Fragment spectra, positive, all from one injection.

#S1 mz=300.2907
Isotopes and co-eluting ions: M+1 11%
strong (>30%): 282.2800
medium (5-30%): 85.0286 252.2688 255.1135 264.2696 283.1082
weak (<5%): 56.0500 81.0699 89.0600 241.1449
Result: Likely formula C18H37NO2 ([M+H]+, ion C18H38NO2+). (p = 0.98). Retention time: 4.8 min. Collision energy 30.
Fragment ions: 85.0286 C4H5O2+; 252.2688 C17H34N+ loss of CH4O2; 264.2696 C18H34N+ loss of 2 H2O; 282.2800 C18H36NO+ loss of H2O

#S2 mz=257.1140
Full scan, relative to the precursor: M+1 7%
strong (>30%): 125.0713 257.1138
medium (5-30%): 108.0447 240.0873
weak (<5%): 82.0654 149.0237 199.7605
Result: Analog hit: 5-Methyluridine | Cc1cn(C2OC(CO)C(O)C2O)c(=O)[nH]c1=O | [M+H]+ | delta -1.9793 | +CH2 -O. Ion C11H17N2O5+, neutral C11H16N2O5. The formula is firmer than the structure. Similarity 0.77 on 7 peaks. Retention time: 4.8 min. Collision energy 30.
Fragment ions: 82.0654 C5H8N+ loss of C6H9NO5; 108.0447 C6H6NO+ loss of C5H11NO4; 125.0713 C6H9N2O+ loss of C5H8O4; 257.1138 C11H17N2O5+ (precursor)

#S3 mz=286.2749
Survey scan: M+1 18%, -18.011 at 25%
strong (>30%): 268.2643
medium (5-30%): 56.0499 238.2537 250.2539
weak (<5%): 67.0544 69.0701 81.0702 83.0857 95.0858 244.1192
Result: The ion is C17H36NO2+. Class: Organooxygen compounds. (p = 1.00). Retention time: 4.8 min. Collision energy 30.
Fragment ions: 56.0499 C3H6N+; 69.0701 C5H9+; 81.0702 C6H9+; 83.0857 C6H11+; 95.0858 C7H11+ loss of C10H25NO2; 238.2537 C16H32N+ loss of CH4O2; 250.2539 C17H32N+ loss of 2 H2O; 268.2643 C17H34NO+ loss of H2O

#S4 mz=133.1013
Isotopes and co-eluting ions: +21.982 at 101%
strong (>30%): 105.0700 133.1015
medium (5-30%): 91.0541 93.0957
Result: The ion is C10H13+. (p = 0.93). Retention time: 4.9 min. Collision energy 30.
Fragment ions: 91.0541 C7H7+ loss of C3H6; 105.0700 C8H9+ loss of C2H4; 133.1015 C10H13+ (precursor)

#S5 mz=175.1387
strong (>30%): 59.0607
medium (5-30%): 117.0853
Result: Not annotated. Retention time: 5.1 min. Collision energy 30.

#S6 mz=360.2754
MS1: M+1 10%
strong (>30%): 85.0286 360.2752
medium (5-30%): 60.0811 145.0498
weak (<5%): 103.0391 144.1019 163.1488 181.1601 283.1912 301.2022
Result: CAR 12:0;O, C19H37NO5, [M+H]+; acylcarnitine by its class-specific fragments. Retention time: 5.3 min. Collision energy 30.
Fragment ions: 60.0811 C3H10N+; 85.0286 C4H5O2+; 145.0498 C6H9O4+; 163.1488 C12H19+ loss of C7H19NO5; 181.1601 C12H21O+ loss of C7H17NO4; 283.1912 C16H27O4+ loss of C3H11NO; 301.2022 C16H29O5+ loss of C3H9N; 360.2752 C19H38NO5+ (precursor)

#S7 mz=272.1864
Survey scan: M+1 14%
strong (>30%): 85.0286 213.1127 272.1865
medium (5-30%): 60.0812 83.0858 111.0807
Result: Level 3: CAR 7:1 | C14H25NO4 | [M+H]+. Retention time: 5.4 min. Collision energy 30.
Fragment ions: 60.0812 C3H10N+; 83.0858 C6H11+ loss of C8H15NO4; 85.0286 C4H5O2+ loss of C10H21NO2; 111.0807 C7H11O+ loss of C7H15NO3; 213.1127 C11H17O4+ loss of C3H9N; 272.1865 C14H26NO4+ (precursor)

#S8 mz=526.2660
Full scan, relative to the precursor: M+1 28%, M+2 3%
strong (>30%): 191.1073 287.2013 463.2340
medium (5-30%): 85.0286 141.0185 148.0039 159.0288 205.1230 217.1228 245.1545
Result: Tentative composition C26H40NO10+. (p = 0.88). Retention time: 5.7 min. Collision energy 30.
Fragment ions: 85.0286 C4H5O2+; 141.0185 C6H5O4+; 159.0288 C6H7O5+; 191.1073 C12H15O2+; 205.1230 C13H17O2+; 217.1228 C14H17O2+; 245.1545 C16H21O2+; 287.2013 C19H27O2+; 463.2340 C25H35O8+ loss of CH5NO2

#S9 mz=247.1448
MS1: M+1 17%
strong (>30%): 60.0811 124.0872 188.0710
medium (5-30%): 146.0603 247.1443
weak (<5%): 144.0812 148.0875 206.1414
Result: The ion is C14H19N2O2+. Class: Carboxylic acids and derivatives. (p = 1.00). Retention time: 5.7 min. Collision energy 30.
Fragment ions: 60.0811 C3H10N+ loss of C11H9NO2; 146.0603 C9H8NO+ loss of C5H11NO; 188.0710 C11H10NO2+ loss of C3H9N; 247.1443 C14H19N2O2+ (precursor)

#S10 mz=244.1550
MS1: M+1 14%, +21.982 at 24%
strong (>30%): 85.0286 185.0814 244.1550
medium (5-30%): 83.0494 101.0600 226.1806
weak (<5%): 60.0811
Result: CAR 5:1, C12H22NO4, [M]+ (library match). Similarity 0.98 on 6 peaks. Retention time: 5.7 min. Collision energy 30.
Fragment ions: 60.0811 C3H10N+ loss of C9H12O4; 83.0494 C5H7O+ loss of C7H15NO3; 85.0286 C4H5O2+ loss of C8H17NO2; 101.0600 C5H9O2+ loss of C7H13NO2; 185.0814 C9H13O4+ loss of C3H9N; 244.1550 C12H22NO4+ (precursor)

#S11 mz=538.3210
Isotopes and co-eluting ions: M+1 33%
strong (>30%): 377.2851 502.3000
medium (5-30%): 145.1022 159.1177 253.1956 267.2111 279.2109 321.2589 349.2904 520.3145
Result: The ion is C29H48NO6S+. Class: Steroids and steroid derivatives. (p = 0.99). Retention time: 5.7 min. Collision energy 30.
Fragment ions: 145.1022 C11H13+; 159.1177 C12H15+; 253.1956 C19H25+; 267.2111 C20H27+; 279.2109 C21H27+; 321.2589 C24H33+; 349.2904 C26H37+ loss of C3H11NO6S; 377.2851 C27H37O+ loss of C2H11NO5S; 502.3000 C29H44NO4S+ loss of 2 H2O

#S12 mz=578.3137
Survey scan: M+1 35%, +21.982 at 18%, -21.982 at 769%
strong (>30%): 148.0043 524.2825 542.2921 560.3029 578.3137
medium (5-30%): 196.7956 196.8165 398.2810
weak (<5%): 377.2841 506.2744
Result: Tentative composition C29H49NNaO7S+. (p = 0.82). Retention time: 5.7 min. Collision energy 30.
Fragment ions: 148.0043 C2H7NNaO3S+; 377.2841 C27H37O+; 560.3029 C29H47NNaO6S+ loss of H2O; 578.3137 C29H49NNaO7S+ (precursor)

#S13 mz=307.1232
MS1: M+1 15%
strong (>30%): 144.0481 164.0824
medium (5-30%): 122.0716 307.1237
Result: Likely formula C14H19N4O2S ([M]+, ion C14H19N4O2S+). Class: Diazines. (p = 0.99). Retention time: 5.9 min. Collision energy 30.
Possible structures for C14H19N4O2S [M]+ (probability): CC(=O)Nc1nc(C)ncc1C[n+]1csc(CCO)c1C (in silico), p=0.20; CC(=O)OCCc1sc[n+](Cc2cnc(C)nc2N)c1C, p=0.09; CC(=O)Nc1ccc(C[n+]2csc(CCO)c2C)c(N)n1, p=0.03; none of these, p=0.68
Fragment ions: 122.0716 C6H8N3+ loss of C8H11NO2S; 144.0481 C6H10NOS+ loss of C8H9N3O; 164.0824 C8H10N3O+ loss of C6H9NOS; 307.1237 C14H19N4O2S+ (precursor)

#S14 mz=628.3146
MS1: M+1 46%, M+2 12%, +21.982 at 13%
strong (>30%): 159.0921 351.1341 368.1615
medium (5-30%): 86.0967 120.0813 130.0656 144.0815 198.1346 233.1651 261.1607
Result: Likely formula C35H41N5O6 ([M+H]+, ion C35H42N5O6+). Class: Polypeptides. (p = 0.99). Retention time: 5.9 min. Collision energy 30.
Possible structures for C35H41N5O6 [M+H]+ (probability): CCC(C)C(NC(=O)C(N)Cc1ccccc1)C(=O)NC(Cc1c[nH]c2ccccc12)C(=O)NC(Cc1ccc(O)cc1)C(=O)O (in silico), p=0.09; CC(C)CC(NC(=O)C(N)Cc1ccccc1)C(=O)NC(Cc1c[nH]c2ccccc12)C(=O)NC(Cc1ccc(O)cc1)C(=O)O (in silico), p=0.04; none of these, p=0.87
Fragment ions: 86.0967 C5H12N+; 120.0813 C8H10N+; 130.0656 C9H8N+; 144.0815 C10H10N+; 159.0921 C10H11N2+; 198.1346 C8H16N5O+; 233.1651 C14H21N2O+; 261.1607 C15H21N2O2+; 351.1341 C20H19N2O4+; 368.1615 C20H22N3O4+

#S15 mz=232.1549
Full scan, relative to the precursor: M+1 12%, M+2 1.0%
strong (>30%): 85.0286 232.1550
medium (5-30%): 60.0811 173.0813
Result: C11H22NO4, seen as [M]+: CAR 4:0. Retention time: 5.9 min. Collision energy 30.
Fragment ions: 60.0811 C3H10N+ loss of C8H12O4; 85.0286 C4H5O2+ loss of C7H17NO2; 173.0813 C8H13O4+ loss of C3H9N; 232.1550 C11H22NO4+ (precursor)

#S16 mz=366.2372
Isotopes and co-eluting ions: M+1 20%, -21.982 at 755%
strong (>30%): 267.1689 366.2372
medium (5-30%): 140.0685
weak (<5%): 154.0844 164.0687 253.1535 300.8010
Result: Likely formula C17H33N3O4 ([M+Na]+, ion C17H33N3NaO4+). (p = 0.98). Retention time: 5.9 min. Collision energy 30.
Fragment ions: 140.0685 C5H11NNaO2+; 154.0844 C6H13NNaO2+; 164.0687 C7H11NNaO2+; 253.1535 C11H22N2NaO3+ loss of C6H11NO; 267.1689 C12H24N2NaO3+ loss of C5H9NO; 366.2372 C17H33N3NaO4+ (precursor)

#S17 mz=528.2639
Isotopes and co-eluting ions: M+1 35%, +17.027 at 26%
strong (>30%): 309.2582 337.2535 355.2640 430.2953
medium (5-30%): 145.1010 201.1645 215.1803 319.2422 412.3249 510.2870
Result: Likely formula C26H41NO8S ([M+H]+, ion C26H42NO8S+). Class: Steroids and steroid derivatives. (p = 0.98). Retention time: 6.1 min. Collision energy 30.
Possible structures for C26H41NO8S [M+H]+ (probability): CC(CCC(=O)NCC(=O)O)C1CCC2C3CCC4CC(OS(=O)(=O)O)CCC4(C)C3CC(=O)C12C (in silico), p=0.22; none of these, p=0.78
Fragment ions: 145.1010 C11H13+; 201.1645 C15H21+; 215.1803 C16H23+; 309.2582 C23H33+; 319.2422 C24H31+; 337.2535 C24H33O+ loss of C2H9NO7S; 355.2640 C24H35O2+ loss of C2H7NO6S; 430.2953 C26H40NO4+ loss of H2O4S

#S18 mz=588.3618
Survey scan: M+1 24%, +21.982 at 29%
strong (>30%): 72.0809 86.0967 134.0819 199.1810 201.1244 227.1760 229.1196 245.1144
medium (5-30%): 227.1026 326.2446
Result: Likely formula C27H49N5O9 ([M+H]+, ion C27H50N5O9+). Class: Polypeptides. (p = 0.99). Retention time: 6.1 min. Collision energy 30.
Fragment ions: 72.0809 C4H10N+; 86.0967 C5H12N+; 134.0819 C5H12NO3+; 199.1810 C11H23N2O+; 201.1244 C9H17N2O3+; 227.1026 C10H15N2O4+; 227.1760 C12H23N2O2+; 229.1196 C10H17N2O4+; 245.1144 C10H17N2O5+; 326.2446 C17H32N3O3+

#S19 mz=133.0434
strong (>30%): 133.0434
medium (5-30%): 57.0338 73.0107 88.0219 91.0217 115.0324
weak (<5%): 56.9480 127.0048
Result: Likely formula C4H8N2OS ([M+H]+, ion C4H9N2OS+). (p = 0.73). Retention time: 6.2 min. Collision energy 30.
Possible structures for C4H8N2OS [M+H]+ (probability): 2-oxopropyl carbamimidothioate, CC(=O)CSC(=N)N, p=0.12; (2-amino-4,5-dihydro-1,3-thiazol-4-yl)methanol, NC1=NC(CO)CS1, p=0.04; CC1SC(N)=NC1O (in silico), p=0.03; none of these, p=0.81
Fragment ions: 57.0338 C3H5O+ loss of CH4N2S; 73.0107 C3H5S+ loss of CH4N2O; 88.0219 C3H6NS+ loss of CH3NO; 91.0217 C3H7OS+ loss of CH2N2; 115.0324 C4H7N2S+ loss of H2O; 133.0434 C4H9N2OS+ (precursor)

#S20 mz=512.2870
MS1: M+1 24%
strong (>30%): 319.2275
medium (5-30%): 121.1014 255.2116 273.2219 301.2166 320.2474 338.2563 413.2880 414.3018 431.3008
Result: Likely formula C26H38O9 ([M+NH4]+, ion C26H42NO9+). (p = 0.93). Retention time: 6.2 min. Collision energy 30.
Fragment ions: 121.1014 C9H13+; 255.2116 C19H27+; 273.2219 C19H29O+; 301.2166 C20H29O2+; 319.2275 C20H31O3+ loss of C6H11NO6

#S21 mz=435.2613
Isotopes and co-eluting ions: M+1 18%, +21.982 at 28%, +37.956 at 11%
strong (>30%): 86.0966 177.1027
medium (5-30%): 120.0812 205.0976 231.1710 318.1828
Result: Likely formula C22H34N4O5 ([M+H]+, ion C22H35N4O5+). Class: Polypeptides. (p = 1.00). Retention time: 6.2 min. Collision energy 30.
Fragment ions: 86.0966 C5H12N+; 120.0812 C8H10N+; 177.1027 C10H13N2O+; 205.0976 C11H13N2O2+; 231.1710 C11H23N2O3+; 318.1828 C17H24N3O3+ loss of C5H11NO2

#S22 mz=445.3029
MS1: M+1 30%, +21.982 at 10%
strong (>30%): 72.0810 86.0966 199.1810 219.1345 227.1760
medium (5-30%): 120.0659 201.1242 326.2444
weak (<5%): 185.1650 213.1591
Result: Likely formula C21H40N4O6 ([M+H]+, ion C21H41N4O6+). Class: Polypeptides. (p = 0.98). Retention time: 6.2 min. Collision energy 30.
Fragment ions: 72.0810 C4H10N+; 86.0966 C5H12N+; 120.0659 C4H10NO3+; 185.1650 C10H21N2O+; 199.1810 C11H23N2O+; 201.1242 C9H17N2O3+; 219.1345 C9H19N2O4+; 227.1760 C12H23N2O2+; 326.2444 C17H32N3O3+ loss of C4H9NO3

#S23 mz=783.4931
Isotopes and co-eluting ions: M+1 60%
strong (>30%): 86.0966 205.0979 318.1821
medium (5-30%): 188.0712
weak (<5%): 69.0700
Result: No annotation. Retention time: 6.4 min. Collision energy 30.

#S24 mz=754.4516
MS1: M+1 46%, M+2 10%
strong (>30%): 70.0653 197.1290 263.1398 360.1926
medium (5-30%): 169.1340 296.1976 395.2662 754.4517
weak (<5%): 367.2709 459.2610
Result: Likely formula C39H59N7O8 ([M+H]+, ion C39H60N7O8+). Class: Polypeptides. (p = 0.99). Retention time: 6.5 min. Collision energy 30.
Possible structures for C39H59N7O8 [M+H]+ (probability): CC(C)C(NC(=O)C1CCCN1)C(=O)NC(C(=O)NC(C(=O)N1CCCC1C(=O)N1CCCC1C(=O)NC(Cc1ccccc1)C(=O)O)C(C)C)C(C)C (in silico), p=0.08; CC(C)C(N)C(=O)N1CCCC1C(=O)NC(C(=O)NC(C(=O)N1CCCC1C(=O)N1CCCC1C(=O)NC(Cc1ccccc1)C(=O)O)C(C)C)C(C)C (in silico), p=0.04; none of these, p=0.88
Fragment ions: 70.0653 C4H8N+; 169.1340 C9H17N2O+; 197.1290 C10H17N2O2+; 263.1398 C14H19N2O3+; 296.1976 C15H26N3O3+; 360.1926 C19H26N3O4+; 395.2662 C20H35N4O4+; 459.2610 C24H35N4O5+; 754.4517 C39H60N7O8+ (precursor)

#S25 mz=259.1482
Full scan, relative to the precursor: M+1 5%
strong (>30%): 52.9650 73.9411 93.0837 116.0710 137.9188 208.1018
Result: Not annotated. Retention time: 6.5 min. Collision energy 30.

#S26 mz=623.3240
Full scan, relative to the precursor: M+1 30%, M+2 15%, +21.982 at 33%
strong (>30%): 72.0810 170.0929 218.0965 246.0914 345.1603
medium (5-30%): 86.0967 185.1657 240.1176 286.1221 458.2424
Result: Likely formula C29H46N6O7S ([M+H]+, ion C29H47N6O7S+). Class: Carboxylic acids and derivatives. (p = 0.99). Retention time: 6.5 min. Collision energy 30.
Possible structures for C29H46N6O7S [M+H]+ (probability): CSCCC(NC(=O)C(N)CC(N)=O)C(=O)NC(C(=O)NC(CC(C)C)C(=O)NC(Cc1ccccc1)C(=O)O)C(C)C (in silico), p=0.12; none of these, p=0.88
Fragment ions: 72.0810 C4H10N+; 86.0967 C5H12N+; 170.0929 C7H12N3O2+; 185.1657 C10H21N2O+; 240.1176 C11H18N3OS+; 286.1221 C12H20N3O3S+; 345.1603 C14H25N4O4S+

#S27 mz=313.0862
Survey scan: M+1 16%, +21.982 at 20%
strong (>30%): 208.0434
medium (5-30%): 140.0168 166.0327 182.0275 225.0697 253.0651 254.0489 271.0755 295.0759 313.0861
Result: The ion is C13H17N2O5S+. Class: Carboxylic acids and derivatives. (p = 1.00). Retention time: 6.5 min. Collision energy 30.
Fragment ions: 140.0168 C6H6NOS+ loss of C7H11NO4; 166.0327 C8H8NOS+ loss of C5H9NO4; 182.0275 C8H8NO2S+ loss of C5H9NO3; 208.0434 C10H10NO2S+ loss of C3H7NO3; 225.0697 C10H13N2O2S+ loss of C3H4O3; 253.0651 C11H13N2O3S+ loss of C2H4O2; 254.0489 C11H12NO4S+ loss of C2H5NO; 271.0755 C11H15N2O4S+ loss of C2H2O; 295.0759 C13H15N2O4S+ loss of H2O; 313.0861 C13H17N2O5S+ (precursor)

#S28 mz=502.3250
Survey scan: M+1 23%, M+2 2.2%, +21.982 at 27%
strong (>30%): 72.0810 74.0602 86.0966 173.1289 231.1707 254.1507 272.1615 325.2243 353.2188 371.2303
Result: Likely formula C23H43N5O7 ([M+H]+, ion C23H44N5O7+). Class: Polypeptides. (p = 0.99). Retention time: 6.5 min. Collision energy 30.
Fragment ions: 72.0810 C4H10N+; 74.0602 C3H8NO+; 86.0966 C5H12N+; 173.1289 C8H17N2O2+; 231.1707 C11H23N2O3+; 254.1507 C12H20N3O3+; 272.1615 C12H22N3O4+; 325.2243 C16H29N4O3+ loss of C7H15NO4; 353.2188 C17H29N4O4+ loss of C6H15NO3; 371.2303 C17H31N4O5+ loss of C6H13NO2

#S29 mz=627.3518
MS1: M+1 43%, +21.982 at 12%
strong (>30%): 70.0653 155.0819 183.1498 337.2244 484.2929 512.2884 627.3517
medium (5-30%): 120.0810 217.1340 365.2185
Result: Likely formula C32H46N6O7 ([M+H]+, ion C32H47N6O7+). Class: Polypeptides. (p = 0.95). Retention time: 6.6 min. Collision energy 30.
Possible structures for C32H46N6O7 [M+H]+ (probability): Isoleucine, L-prolyl-phenylalanyl-prolylglycyl-prolyl-, CCC(C)C(NC(=O)C1CCCN1C(=O)CNC(=O)C1CCCN1C(=O)C(Cc1ccccc1)NC(=O)C1CCCN1)C(=O)O, p=0.14; CC(C)CC(NC(=O)C1CCCN1C(=O)CNC(=O)C1CCCN1C(=O)C(N)Cc1ccccc1)C(=O)N1CCCC1C(=O)O (in silico), p=0.05; CCC(C)C(NC(=O)C1CCCN1C(=O)CNC(=O)C1CCCN1C(=O)C(N)Cc1ccccc1)C(=O)N1CCCC1C(=O)O (in silico), p=0.03; none of these, p=0.78
Fragment ions: 70.0653 C4H8N+; 120.0810 C8H10N+; 155.0819 C7H11N2O2+; 183.1498 C10H19N2O+; 217.1340 C13H17N2O+; 337.2244 C17H29N4O3+; 365.2185 C18H29N4O4+; 484.2929 C26H38N5O4+ loss of C6H9NO3; 512.2884 C27H38N5O5+ loss of C5H9NO2; 627.3517 C32H47N6O7+ (precursor)

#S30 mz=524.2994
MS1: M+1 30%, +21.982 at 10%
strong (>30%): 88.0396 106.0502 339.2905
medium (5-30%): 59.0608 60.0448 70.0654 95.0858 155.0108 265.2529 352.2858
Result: C24H46NO9P, [M+H]+: LPS 18:1 or an isomer (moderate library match). Retention time: 6.6 min. Collision energy 30.
Fragment ions: 88.0396 C3H6NO2+; 106.0502 C3H8NO3+; 155.0108 C3H8O5P+; 265.2529 C18H33O+; 339.2905 C21H39O3+ loss of C3H8NO6P; 352.2858 C21H38NO3+ loss of C3H9O6P

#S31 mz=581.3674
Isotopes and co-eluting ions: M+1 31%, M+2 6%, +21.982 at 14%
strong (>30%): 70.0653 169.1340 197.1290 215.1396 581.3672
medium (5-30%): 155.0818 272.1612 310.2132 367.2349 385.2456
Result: Likely formula C28H48N6O7 ([M+H]+, ion C28H49N6O7+). Class: Polypeptides. (p = 0.99). Retention time: 6.6 min. Collision energy 30.
Possible structures for C28H48N6O7 [M+H]+ (probability): CC(C)CC(NC(=O)C(NC(=O)C1CCCN1)C(C)C)C(=O)NCC(=O)N1CCCC1C(=O)NC(C(=O)O)C(C)C, p=0.42; none of these, p=0.58
Fragment ions: 70.0653 C4H8N+; 155.0818 C7H11N2O2+; 169.1340 C9H17N2O+; 197.1290 C10H17N2O2+; 215.1396 C10H19N2O3+; 272.1612 C12H22N3O4+; 310.2132 C16H28N3O3+; 367.2349 C18H31N4O4+; 385.2456 C18H33N4O5+ loss of C10H16N2O2; 581.3672 C28H49N6O7+ (precursor)

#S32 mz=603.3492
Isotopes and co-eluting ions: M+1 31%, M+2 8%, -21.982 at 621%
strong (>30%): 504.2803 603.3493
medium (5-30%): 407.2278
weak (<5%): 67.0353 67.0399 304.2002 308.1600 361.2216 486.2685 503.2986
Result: Likely formula C28H48N6O7 ([M+Na]+, ion C28H48N6NaO7+). Class: Polypeptides. (p = 0.99). Retention time: 6.6 min. Collision energy 30.
Fragment ions: 407.2278 C18H32N4NaO5+ loss of C10H16N2O2; 504.2803 C23H39N5NaO6+ loss of C5H9NO; 603.3493 C28H48N6NaO7+ (precursor)

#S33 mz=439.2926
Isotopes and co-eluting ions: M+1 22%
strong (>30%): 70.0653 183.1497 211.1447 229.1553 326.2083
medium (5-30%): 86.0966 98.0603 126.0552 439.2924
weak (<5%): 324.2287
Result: Likely formula C22H38N4O5 ([M+H]+, ion C22H39N4O5+). Class: Polypeptides. (p = 1.00). Retention time: 6.6 min. Collision energy 30.
Possible structures for C22H38N4O5 [M+H]+ (probability): CC(C)CC(N)C(=O)N1CCCC1C(=O)N1CCCC1C(=O)NC(CC(C)C)C(=O)O, p=0.04; CCC(C)C(NC(=O)C1CCCN1C(=O)C1CCCN1C(=O)C(N)CC(C)C)C(=O)O (in silico), p=0.04; CCC(C)C(N)C(=O)N1CCCC1C(=O)N1CCCC1C(=O)NC(C(=O)O)C(C)CC (in silico), p=0.03; CCC(C)C(N)C(=O)N1CCCC1C(=O)N1CCCC1C(=O)NC(CC(C)C)C(=O)O (in silico), p=0.03; none of these, p=0.86
Fragment ions: 70.0653 C4H8N+; 86.0966 C5H12N+; 98.0603 C5H8NO+; 126.0552 C6H8NO2+; 183.1497 C10H19N2O+; 211.1447 C11H19N2O2+; 229.1553 C11H21N2O3+; 324.2287 C17H30N3O3+ loss of C5H9NO2; 326.2083 C16H28N3O4+ loss of C6H11NO; 439.2924 C22H39N4O5+ (precursor)

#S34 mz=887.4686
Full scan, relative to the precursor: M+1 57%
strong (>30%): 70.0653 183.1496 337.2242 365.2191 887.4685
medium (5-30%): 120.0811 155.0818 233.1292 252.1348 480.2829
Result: Likely formula C46H62N8O10 ([M+H]+, ion C46H63N8O10+). Class: Carboxylic acids and derivatives. (p = 0.93). Retention time: 6.6 min. Collision energy 30.
Possible structures for C46H62N8O10 [M+H]+ (probability): CCC(C)C(NC(=O)C1CCCN1C(=O)CNC(=O)C1CCCN1C(=O)C(Cc1ccccc1)NC(=O)C1CCCN1C(=O)C(N)Cc1ccc(O)cc1)C(=O)N1CCCC1C(=O)O, p=0.49; CC(C)CC(NC(=O)C1CCCN1C(=O)CNC(=O)C1CCCN1C(=O)C(Cc1ccccc1)NC(=O)C1CCCN1C(=O)C(N)Cc1ccc(O)cc1)C(=O)N1CCCC1C(=O)O (in silico), p=0.04; none of these, p=0.47
Fragment ions: 70.0653 C4H8N+; 120.0811 C8H10N+; 155.0818 C7H11N2O2+; 183.1496 C10H19N2O+; 233.1292 C13H17N2O2+; 252.1348 C12H18N3O3+; 337.2242 C17H29N4O3+; 365.2191 C18H29N4O4+; 887.4685 C46H63N8O10+ (precursor)

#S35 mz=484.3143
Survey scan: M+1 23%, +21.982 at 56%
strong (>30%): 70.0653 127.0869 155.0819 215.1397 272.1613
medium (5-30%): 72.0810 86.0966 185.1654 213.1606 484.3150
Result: Likely formula C23H41N5O6 ([M+H]+, ion C23H42N5O6+). Class: Polypeptides. (p = 1.00). Retention time: 6.7 min. Collision energy 30.
Possible structures for C23H41N5O6 [M+H]+ (probability): CC(C)CC(NC(=O)C(N)C(C)C)C(=O)NCC(=O)N1CCCC1C(=O)NC(C(=O)O)C(C)C, p=0.47; CCC(C)C(NC(=O)C(N)C(C)C)C(=O)NCC(=O)N1CCCC1C(=O)NC(C(=O)O)C(C)C (in silico), p=0.04; CCC(C)C(N)C(=O)NC(C(=O)NCC(=O)N1CCCC1C(=O)NC(C(=O)O)C(C)C)C(C)C (in silico), p=0.04; none of these, p=0.45
Fragment ions: 70.0653 C4H8N+; 72.0810 C4H10N+; 86.0966 C5H12N+; 127.0869 C6H11N2O+; 155.0819 C7H11N2O2+; 185.1654 C10H21N2O+; 213.1606 C11H21N2O2+; 215.1397 C10H19N2O3+; 272.1613 C12H22N3O4+; 484.3150 C23H42N5O6+ (precursor)

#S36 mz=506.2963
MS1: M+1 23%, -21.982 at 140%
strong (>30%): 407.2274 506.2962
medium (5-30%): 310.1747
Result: Likely formula C23H41N5O6 ([M+Na]+, ion C23H41N5NaO6+). Class: Polypeptides. (p = 1.00). Retention time: 6.8 min. Collision energy 30.
Possible structures for C23H41N5O6 [M+Na]+ (probability): CC(C)CC(NC(=O)C(N)C(C)C)C(=O)NCC(=O)N1CCCC1C(=O)NC(C(=O)O)C(C)C, p=0.10; CC(C)CC(N)C(=O)NC(C(=O)NCC(=O)N1CCCC1C(=O)NC(C(=O)O)C(C)C)C(C)C (in silico), p=0.03; CCC(C)C(N)C(=O)NC(C(=O)NCC(=O)N1CCCC1C(=O)NC(C(=O)O)C(C)C)C(C)C (in silico), p=0.03; none of these, p=0.84
Fragment ions: 310.1747 C13H25N3NaO4+ loss of C10H16N2O2; 407.2274 C18H32N4NaO5+ loss of C5H9NO; 506.2962 C23H41N5NaO6+ (precursor)

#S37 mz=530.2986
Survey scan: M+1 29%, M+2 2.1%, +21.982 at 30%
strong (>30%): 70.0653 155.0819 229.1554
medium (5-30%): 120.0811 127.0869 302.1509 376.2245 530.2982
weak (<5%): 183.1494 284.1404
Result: Likely formula C27H39N5O6 ([M+H]+, ion C27H40N5O6+). Class: Polypeptides. (p = 0.99). Retention time: 6.8 min. Collision energy 30.
Possible structures for C27H39N5O6 [M+H]+ (probability): CCC(C)C(NC(=O)C1CCCN1C(=O)C(Cc1ccccc1)NC(=O)C1CCCN1C(=O)CN)C(=O)O, p=0.49; CC(C)CC(NC(=O)C1CCCN1C(=O)C(Cc1ccccc1)NC(=O)C1CCCN1C(=O)CN)C(=O)O, p=0.21; none of these, p=0.30
Fragment ions: 70.0653 C4H8N+; 120.0811 C8H10N+; 127.0869 C6H11N2O+; 155.0819 C7H11N2O2+; 229.1554 C11H21N2O3+; 302.1509 C16H20N3O3+; 376.2245 C20H30N3O4+ loss of C7H10N2O2; 530.2982 C27H40N5O6+ (precursor)

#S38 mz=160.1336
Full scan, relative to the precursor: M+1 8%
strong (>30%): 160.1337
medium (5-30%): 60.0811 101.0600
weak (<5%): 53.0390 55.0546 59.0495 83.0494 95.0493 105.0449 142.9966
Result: The ion is C8H18NO2+. (p = 1.00). Retention time: 6.8 min. Collision energy 30.
Fragment ions: 55.0546 C4H7+ loss of C4H11NO2; 60.0811 C3H10N+ loss of C5H8O2; 83.0494 C5H7O+ loss of C3H11NO; 101.0600 C5H9O2+ loss of C3H9N; 160.1337 C8H18NO2+ (precursor)

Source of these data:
Species: Homo sapiens
MS platform: Thermo Q Exactive Plus Orbitrap
Study design: Jejunal lumen fluid was sampled from one human subject at about 30 minute intervals over 8 hours. Metabolite profiles across time give insight into gastrointestinal function, with diet and acetaminophen intake recorded.
Material: jejunum lumen supernatant
Time: time point 17
Method: HILIC, positive mode
Sample metadata: factor: Time point 17
Project: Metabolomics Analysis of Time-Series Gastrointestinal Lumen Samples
